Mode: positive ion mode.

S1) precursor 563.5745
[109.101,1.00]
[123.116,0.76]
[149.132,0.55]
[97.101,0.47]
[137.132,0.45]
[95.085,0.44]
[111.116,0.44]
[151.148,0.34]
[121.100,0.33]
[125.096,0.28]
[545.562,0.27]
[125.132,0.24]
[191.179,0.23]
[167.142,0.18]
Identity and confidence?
Fragment formulas: 149.132 C11H17+, 137.132 C10H17+, 123.116 C9H15+, 109.101 C8H13+, 97.101 C7H13+, 95.085 C7H11+. C38H75O2+; most likely C38H74O2 as [M+H]+. No structure assigned. (p = 0.94). Retention time: 3924 s.

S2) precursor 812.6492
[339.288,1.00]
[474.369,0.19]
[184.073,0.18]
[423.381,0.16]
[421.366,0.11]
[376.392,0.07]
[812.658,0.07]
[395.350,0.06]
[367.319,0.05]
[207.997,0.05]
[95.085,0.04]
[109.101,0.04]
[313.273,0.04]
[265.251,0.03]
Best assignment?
Main product ions: 474.369 C26H53NO4P+, 339.288 C21H39O3+. C47H91NO7P+; most likely C47H90NO7P as [M+H]+. No structure assigned. Class: Glycerophospholipids. (p = 0.99). Retention time: 3941 s.

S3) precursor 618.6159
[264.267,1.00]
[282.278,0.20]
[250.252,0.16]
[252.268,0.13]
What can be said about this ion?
Main product ions: 282.278 C18H36NO+, 264.267 C18H34N+, 250.252 C17H32N+. ceramide; Cer 18:1;O2/23:0; C41H81NO3; [M+H-H2O]+. Retention time: 3943 s.

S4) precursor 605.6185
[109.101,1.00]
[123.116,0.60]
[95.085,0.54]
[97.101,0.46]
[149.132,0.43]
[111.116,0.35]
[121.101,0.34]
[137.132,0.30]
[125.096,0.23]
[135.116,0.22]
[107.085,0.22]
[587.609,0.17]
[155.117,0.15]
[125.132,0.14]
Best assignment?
Assigned ions: 123.116 C9H15+, 109.101 C8H13+, 97.101 C7H13+, 95.085 C7H11+. C41H81O2+; most likely C41H80O2 as [M+H]+. No structure assigned. (p = 0.76). Retention time: 3988 s.

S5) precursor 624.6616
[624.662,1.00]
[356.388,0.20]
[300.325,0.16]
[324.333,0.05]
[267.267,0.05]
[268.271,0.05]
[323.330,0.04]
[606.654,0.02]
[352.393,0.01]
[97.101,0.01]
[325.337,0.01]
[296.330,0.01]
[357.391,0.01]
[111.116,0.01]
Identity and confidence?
Main product ions: 606.654 C41H84NO+, 356.388 C23H50NO+, 352.393 C24H50N+, 323.330 C22H43O+, 300.325 C19H42NO+, 267.267 C18H35O+. Ion C41H86NO2+; neutral C41H85NO2, RDBE 0; structure open. Retention time: 4002 s.

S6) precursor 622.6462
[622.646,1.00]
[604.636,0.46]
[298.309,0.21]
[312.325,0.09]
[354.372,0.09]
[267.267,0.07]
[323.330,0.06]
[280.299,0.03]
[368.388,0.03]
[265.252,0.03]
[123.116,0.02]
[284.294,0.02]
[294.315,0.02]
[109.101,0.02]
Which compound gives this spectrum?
Main product ions: 604.636 C41H82NO+, 354.372 C23H48NO+, 312.325 C20H42NO+, 298.309 C19H40NO+. C41H84NO2+; most likely C41H83NO2 as [M+H]+. No structure assigned. (p = 0.88). Retention time: 4046 s.

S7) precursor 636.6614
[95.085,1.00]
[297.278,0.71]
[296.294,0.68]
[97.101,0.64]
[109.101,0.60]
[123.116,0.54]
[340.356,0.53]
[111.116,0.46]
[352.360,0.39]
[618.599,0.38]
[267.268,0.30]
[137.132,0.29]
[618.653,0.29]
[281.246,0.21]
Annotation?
Assigned ions: 297.278 C19H37O2+, 296.294 C19H38NO+, 123.116 C9H15+, 109.101 C8H13+, 97.101 C7H13+, 95.085 C7H11+. Tentative composition C42H86NO2+. (p = 0.63). Retention time: 4054 s.

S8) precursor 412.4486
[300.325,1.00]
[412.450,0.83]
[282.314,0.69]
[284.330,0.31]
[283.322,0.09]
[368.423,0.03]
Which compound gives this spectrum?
Fragment formulas: 300.325 C19H42NO+, 284.330 C19H42N+, 282.314 C19H40N+. C27H58NO+; most likely C27H58NO as [M]+. No structure assigned. Class: Organonitrogen compounds. (p = 0.92). Retention time: 4057 s.

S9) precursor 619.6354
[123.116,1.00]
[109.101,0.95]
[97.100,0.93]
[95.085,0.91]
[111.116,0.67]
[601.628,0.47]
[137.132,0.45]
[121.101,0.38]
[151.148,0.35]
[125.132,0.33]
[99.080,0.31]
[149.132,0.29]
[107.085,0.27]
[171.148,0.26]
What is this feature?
Main product ions: 123.116 C9H15+, 109.101 C8H13+. C42H83O2+; most likely C42H82O2 as [M+H]+. No structure assigned. (p = 0.85). Retention time: 4095 s.

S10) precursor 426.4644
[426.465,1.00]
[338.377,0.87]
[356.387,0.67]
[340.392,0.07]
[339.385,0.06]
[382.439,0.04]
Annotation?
Fragment formulas: 382.439 C26H56N+, 356.387 C23H50NO+, 340.392 C23H50N+, 338.377 C23H48N+. Ion formula C28H60NO+; adduct and structure open. Class: Organonitrogen compounds. (p = 0.98). Retention time: 4143 s.

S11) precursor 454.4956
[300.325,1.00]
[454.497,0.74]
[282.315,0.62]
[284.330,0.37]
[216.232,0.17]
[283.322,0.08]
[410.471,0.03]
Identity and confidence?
Assigned ions: 300.325 C19H42NO+, 284.330 C19H42N+, 282.315 C19H40N+, 216.232 C13H30NO+. C30H64NO+; most likely C30H64NO as [M]+. No structure assigned. (p = 0.78). Retention time: 4186 s.

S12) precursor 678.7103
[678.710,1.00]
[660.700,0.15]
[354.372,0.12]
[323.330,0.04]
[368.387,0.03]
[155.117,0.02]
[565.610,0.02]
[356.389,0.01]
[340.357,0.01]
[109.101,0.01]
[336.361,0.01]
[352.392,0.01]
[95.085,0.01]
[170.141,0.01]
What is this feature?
Fragment formulas: 660.700 C45H90NO+, 368.387 C24H50NO+, 356.389 C23H50NO+, 354.372 C23H48NO+, 340.357 C22H46NO+, 323.330 C22H43O+. Ion formula C45H92NO2+; adduct and structure open. (p = 0.94). Retention time: 4195 s.

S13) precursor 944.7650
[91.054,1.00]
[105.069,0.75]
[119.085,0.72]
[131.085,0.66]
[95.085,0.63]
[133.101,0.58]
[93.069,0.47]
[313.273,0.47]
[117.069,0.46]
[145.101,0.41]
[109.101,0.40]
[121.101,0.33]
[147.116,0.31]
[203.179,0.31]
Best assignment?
Fragment formulas: 105.069 C8H9+, 91.054 C7H7+. C61H102NO6+; most likely C61H98O6 as [M+NH4]+. No structure assigned. Class: Glycerolipids. (p = 0.99). Retention time: 4209 s.

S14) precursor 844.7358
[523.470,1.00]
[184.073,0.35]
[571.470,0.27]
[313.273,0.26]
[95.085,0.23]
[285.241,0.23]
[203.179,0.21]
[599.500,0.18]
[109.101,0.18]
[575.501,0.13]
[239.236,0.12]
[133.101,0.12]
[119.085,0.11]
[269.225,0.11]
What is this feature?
Fragments: 571.470 C37H63O4+, 523.470 C33H63O4+. Lipid: TG 50:4 (C53H94O6, [M+NH4]+). Retention time: 4225 s.

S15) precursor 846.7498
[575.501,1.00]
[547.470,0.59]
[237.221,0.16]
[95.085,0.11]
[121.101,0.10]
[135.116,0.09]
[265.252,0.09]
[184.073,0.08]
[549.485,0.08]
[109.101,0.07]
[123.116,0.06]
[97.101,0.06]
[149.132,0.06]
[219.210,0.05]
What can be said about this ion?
Main product ions: 575.501 C37H67O4+, 547.470 C35H63O4+, 237.221 C16H29O+, 95.085 C7H11+. [M+NH4]+ of TG 50:3, C53H96O6 (rule-based lipid annotation). Only the total of carbons and double bonds is known. Retention time: 4232 s.

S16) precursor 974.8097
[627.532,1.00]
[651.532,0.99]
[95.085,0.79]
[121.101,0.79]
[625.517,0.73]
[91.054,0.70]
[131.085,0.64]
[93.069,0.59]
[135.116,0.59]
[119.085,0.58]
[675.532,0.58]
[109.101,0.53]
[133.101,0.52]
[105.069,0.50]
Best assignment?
Peaks explained: 651.532 C43H71O4+, 627.532 C41H71O4+. Level 3: TG 60:9 | C63H104O6 | [M+NH4]+. Sum composition; the individual chains are not resolved. Retention time: 4250 s.

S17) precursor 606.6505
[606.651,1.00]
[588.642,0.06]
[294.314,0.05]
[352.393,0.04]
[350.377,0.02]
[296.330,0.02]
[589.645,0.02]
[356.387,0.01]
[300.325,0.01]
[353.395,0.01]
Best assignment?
Fragments: 588.642 C41H82N+, 352.393 C24H50N+, 350.377 C24H48N+, 294.314 C20H40N+. Tentative composition C41H84NO+. (p = 0.61). Retention time: 4251 s.
Ranked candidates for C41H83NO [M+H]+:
- CCCCCCCCC=CCCCCCCCC[N+](C)([O-])CCCCCCCCCCCCCCCCCCCCCC (in silico) 0.19
- something else 0.81

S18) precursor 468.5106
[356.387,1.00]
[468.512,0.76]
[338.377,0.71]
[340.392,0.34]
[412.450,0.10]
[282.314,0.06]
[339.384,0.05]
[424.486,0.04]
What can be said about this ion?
Fragments: 424.486 C29H62N+, 412.450 C27H58NO+, 356.387 C23H50NO+, 340.392 C23H50N+, 338.377 C23H48N+, 282.314 C19H40N+. C31H66NO+; most likely C31H66NO as [M]+. No structure assigned. (p = 0.85). Retention time: 4255 s.

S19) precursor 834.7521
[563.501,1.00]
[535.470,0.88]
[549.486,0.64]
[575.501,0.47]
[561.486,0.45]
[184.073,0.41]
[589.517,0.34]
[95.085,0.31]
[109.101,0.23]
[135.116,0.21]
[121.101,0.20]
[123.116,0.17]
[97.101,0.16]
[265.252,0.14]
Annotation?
Fragment formulas: 563.501 C36H67O4+, 535.470 C34H63O4+. [M+NH4]+ of TG 49:2, C52H96O6 (rule-based lipid annotation). Retention time: 4260 s.

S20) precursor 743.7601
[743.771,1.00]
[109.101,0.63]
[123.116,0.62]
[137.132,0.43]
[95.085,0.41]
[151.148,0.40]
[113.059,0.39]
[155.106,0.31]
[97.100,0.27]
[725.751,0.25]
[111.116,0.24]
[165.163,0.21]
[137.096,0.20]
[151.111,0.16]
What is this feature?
Peaks explained: 151.148 C11H19+, 137.132 C10H17+, 123.116 C9H15+, 113.059 C6H9O2+, 109.101 C8H13+, 95.085 C7H11+. Best formula C51H98O2 as [M+H]+; not identified further. Retention time: 4261 s.

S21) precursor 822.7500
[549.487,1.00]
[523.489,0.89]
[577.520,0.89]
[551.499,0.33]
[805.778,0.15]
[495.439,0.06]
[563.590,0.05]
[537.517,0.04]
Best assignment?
Main product ions: 551.499 C35H67O4+, 549.487 C35H65O4+. Lipid: TG 48:1 (C51H96O6, [M+NH4]+). Sum composition; the individual chains are not resolved. Retention time: 4275 s.

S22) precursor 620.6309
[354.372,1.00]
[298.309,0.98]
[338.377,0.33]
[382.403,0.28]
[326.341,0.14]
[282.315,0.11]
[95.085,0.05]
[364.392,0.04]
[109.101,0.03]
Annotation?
Assigned ions: 382.403 C25H52NO+, 354.372 C23H48NO+, 338.377 C23H48N+, 298.309 C19H40NO+. Ion formula C41H82NO2+; adduct and structure open. (p = 0.97). Retention time: 4296 s.

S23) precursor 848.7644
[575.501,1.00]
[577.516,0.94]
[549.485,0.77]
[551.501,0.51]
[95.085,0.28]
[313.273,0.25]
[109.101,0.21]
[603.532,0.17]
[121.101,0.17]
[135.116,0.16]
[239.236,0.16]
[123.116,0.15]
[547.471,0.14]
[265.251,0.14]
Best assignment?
Fragments: 577.516 C37H69O4+, 575.501 C37H67O4+, 551.501 C35H67O4+, 549.485 C35H65O4+, 313.273 C19H37O3+, 95.085 C7H11+. Level 3: TG 50:2 | C53H98O6 | [M+NH4]+. Only the total of carbons and double bonds is known. Retention time: 4304 s.

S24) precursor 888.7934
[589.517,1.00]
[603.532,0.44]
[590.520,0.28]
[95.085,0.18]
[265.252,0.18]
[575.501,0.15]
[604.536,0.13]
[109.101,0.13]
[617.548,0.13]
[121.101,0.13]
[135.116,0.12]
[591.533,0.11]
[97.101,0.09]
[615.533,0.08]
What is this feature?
Assigned ions: 603.532 C39H71O4+, 589.517 C38H69O4+, 265.252 C18H33O+, 95.085 C7H11+. Lipid: TG 53:3 (C56H102O6, [M+NH4]+). Retention time: 4307 s.

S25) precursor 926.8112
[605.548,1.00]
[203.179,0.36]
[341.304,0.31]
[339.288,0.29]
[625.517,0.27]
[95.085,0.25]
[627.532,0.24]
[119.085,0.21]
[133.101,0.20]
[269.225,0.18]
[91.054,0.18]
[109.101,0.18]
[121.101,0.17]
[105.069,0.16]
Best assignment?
Main product ions: 605.548 C39H73O4+, 203.179 C15H23+. Level 3: TG 56:5 | C59H104O6 | [M+NH4]+. Retention time: 4326 s.

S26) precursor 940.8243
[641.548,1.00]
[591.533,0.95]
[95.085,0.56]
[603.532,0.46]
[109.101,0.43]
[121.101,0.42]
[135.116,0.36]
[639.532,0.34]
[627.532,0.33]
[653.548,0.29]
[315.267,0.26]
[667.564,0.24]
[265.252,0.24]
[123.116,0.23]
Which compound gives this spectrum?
Fragments: 641.548 C42H73O4+, 591.533 C38H71O4+, 95.085 C7H11+. triacylglycerol; TG 57:5; C60H106O6; [M+NH4]+. Retention time: 4331 s.

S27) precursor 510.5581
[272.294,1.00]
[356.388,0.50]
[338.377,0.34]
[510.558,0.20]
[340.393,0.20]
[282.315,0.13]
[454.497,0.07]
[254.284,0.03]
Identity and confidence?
Fragment formulas: 356.388 C23H50NO+, 272.294 C17H38NO+. C34H72NO+; most likely C34H72NO as [M]+. No structure assigned. (p = 0.77). Retention time: 4332 s.
Ranked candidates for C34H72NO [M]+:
- CCCCCCCCCCCCCCCCC[N+](CCO)(CCCC)CCCCCCCCCCC (in silico) 0.14
- something else 0.86

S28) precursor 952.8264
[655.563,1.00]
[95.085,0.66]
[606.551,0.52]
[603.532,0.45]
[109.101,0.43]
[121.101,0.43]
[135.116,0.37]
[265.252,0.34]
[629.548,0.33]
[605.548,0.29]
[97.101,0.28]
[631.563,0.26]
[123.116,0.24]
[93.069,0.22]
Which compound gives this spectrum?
Fragment formulas: 655.563 C43H75O4+, 603.532 C39H71O4+, 135.116 C10H15+, 121.101 C9H13+, 109.101 C8H13+, 95.085 C7H11+. Level 3: TG 58:6 | C61H106O6 | [M+NH4]+. Retention time: 4336 s.

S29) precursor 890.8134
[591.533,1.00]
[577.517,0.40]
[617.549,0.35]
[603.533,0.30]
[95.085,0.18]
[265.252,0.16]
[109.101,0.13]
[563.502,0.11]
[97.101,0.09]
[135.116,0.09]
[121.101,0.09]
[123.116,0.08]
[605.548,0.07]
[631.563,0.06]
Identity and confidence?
Assigned ions: 617.549 C40H73O4+, 603.533 C39H71O4+, 591.533 C38H71O4+, 577.517 C37H69O4+, 265.252 C18H33O+, 95.085 C7H11+. triacylglycerol; TG 53:2; C56H104O6; [M+NH4]+. Only the total of carbons and double bonds is known. Retention time: 4341 s.

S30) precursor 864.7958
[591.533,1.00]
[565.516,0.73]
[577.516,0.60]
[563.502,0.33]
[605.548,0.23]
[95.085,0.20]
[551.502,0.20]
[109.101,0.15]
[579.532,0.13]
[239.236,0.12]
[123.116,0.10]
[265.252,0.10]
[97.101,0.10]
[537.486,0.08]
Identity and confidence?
Assigned ions: 591.533 C38H71O4+, 577.516 C37H69O4+, 565.516 C36H69O4+. triacylglycerol; TG 51:1; C54H102O6; [M+NH4]+. Retention time: 4345 s.

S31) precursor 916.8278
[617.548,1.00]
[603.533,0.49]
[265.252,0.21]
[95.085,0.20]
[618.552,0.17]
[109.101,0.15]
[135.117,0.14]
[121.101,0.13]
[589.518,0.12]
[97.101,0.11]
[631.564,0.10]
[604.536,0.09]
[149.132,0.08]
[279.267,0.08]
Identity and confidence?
Level 3: TG 55:3 | C58H106O6 | [M+NH4]+. Retention time: 4346 s.

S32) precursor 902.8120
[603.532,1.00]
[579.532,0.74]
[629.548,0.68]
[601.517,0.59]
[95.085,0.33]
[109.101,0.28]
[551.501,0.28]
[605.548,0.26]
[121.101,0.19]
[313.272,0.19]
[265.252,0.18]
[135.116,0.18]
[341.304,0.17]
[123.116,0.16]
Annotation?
Peaks explained: 629.548 C41H73O4+, 603.532 C39H71O4+, 601.517 C39H69O4+, 579.532 C37H71O4+. [M+NH4]+ of TG 54:3, C57H104O6 (rule-based lipid annotation). Retention time: 4349 s.

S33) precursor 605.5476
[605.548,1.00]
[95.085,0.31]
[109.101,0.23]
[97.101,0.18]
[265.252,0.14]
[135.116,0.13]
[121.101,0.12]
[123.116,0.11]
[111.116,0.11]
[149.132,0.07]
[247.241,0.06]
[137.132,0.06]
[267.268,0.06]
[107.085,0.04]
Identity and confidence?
Main product ions: 265.252 C18H33O+, 109.101 C8H13+, 97.101 C7H13+, 95.085 C7H11+. Ion formula C39H73O4+; adduct and structure open. Class: Glycerolipids. (p = 1.00). Retention time: 4368 s.

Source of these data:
Species: Homo sapiens
Mass spectrometer: LTQ Orbitrap Velos
Run details: time: 48 h; treatment: icMERS-CoV infection; material: primary human microvascular endothelial cells; method: lipidomics, positive mode, HSS T3 column, LTQ Orbitrap Velos; extract: MPLEx chloroform phase (lipids)
Title: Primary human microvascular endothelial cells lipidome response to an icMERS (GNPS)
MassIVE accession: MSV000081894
